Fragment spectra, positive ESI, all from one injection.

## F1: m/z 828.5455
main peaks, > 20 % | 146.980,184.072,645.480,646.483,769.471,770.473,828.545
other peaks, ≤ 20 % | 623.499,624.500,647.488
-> Ion formula C46H80NNaO8P+; adduct and structure open. Class: Glycerophospholipids. It comes off at 718 s.
Annotated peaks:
  828.545 = precursor
  770.473 = C42H70NNaO8P+ (C4H10 lost)
  769.471 = C43H71NaO8P+ (C3H9N lost)
  146.980 = C2H5NaO4P+

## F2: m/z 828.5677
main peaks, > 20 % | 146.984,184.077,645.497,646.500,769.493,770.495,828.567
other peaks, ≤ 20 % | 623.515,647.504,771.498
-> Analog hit: PC 34:1 | [M+Na]+ | delta +46.0055 | +CH2O2. Ion C43H84NNaO10P+, neutral C43H84NO10P. The formula is firmer than the structure. It comes off at 720 s.
Annotated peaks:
  828.567 = precursor
  770.495 = C39H74NNaO10P+ (C4H10 lost)
  769.493 = C40H75NaO10P+ (C3H9N lost)
  146.984 = C4H4O4P+

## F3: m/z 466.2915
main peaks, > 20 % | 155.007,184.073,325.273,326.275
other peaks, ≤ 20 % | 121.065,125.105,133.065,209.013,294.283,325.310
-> Ion formula C22H45NO7P+; adduct and structure open. Class: Glycerophospholipids. It comes off at 342 s.
Annotated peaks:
  325.310 = C21H41O2+
  325.273 = C20H37O3+
  133.065 = C9H9O+
  121.065 = C8H9O+

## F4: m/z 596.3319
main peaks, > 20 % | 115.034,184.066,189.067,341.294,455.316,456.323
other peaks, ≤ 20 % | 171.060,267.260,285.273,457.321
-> [M+H]+ of PE 26:6, C31H50NO8P (rule-based lipid annotation). Only the total of carbons and double bonds is known. It comes off at 424 s.
Annotated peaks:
  456.323 = C25H47NO4P+
  455.316 = C29H43O4+
  189.067 = C8H14O3P+

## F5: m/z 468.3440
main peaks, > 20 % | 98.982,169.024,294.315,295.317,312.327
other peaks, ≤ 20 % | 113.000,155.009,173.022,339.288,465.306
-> Ion formula C23H51NO6P+; adduct and structure open. It comes off at 416 s.
Annotated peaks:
  339.288 = C21H39O3+
  312.327 = C20H42NO+
  294.315 = C20H40N+
  155.009 = C3H8O5P+
  113.000 = CH6O4P+

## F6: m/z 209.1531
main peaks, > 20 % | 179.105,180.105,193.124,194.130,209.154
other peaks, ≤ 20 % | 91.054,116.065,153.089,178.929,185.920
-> Ion formula C13H21O2+; adduct and structure open. It comes off at 259 s.
Annotated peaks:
  209.154 = precursor
  179.105 = C11H15O2+ (C2H6 lost)
  91.054 = C7H7+

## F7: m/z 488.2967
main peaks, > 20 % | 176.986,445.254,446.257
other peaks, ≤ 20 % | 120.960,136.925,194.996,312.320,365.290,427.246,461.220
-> No confident match or formula. It comes off at 422 s.

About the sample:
Organism: Homo sapiens
Acquired on: maXis
Study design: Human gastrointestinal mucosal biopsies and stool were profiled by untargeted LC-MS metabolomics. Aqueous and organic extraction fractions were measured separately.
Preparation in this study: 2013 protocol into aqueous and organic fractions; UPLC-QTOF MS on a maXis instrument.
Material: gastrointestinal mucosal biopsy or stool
Method: organic extract, maXis
Study: Human dataset
Repository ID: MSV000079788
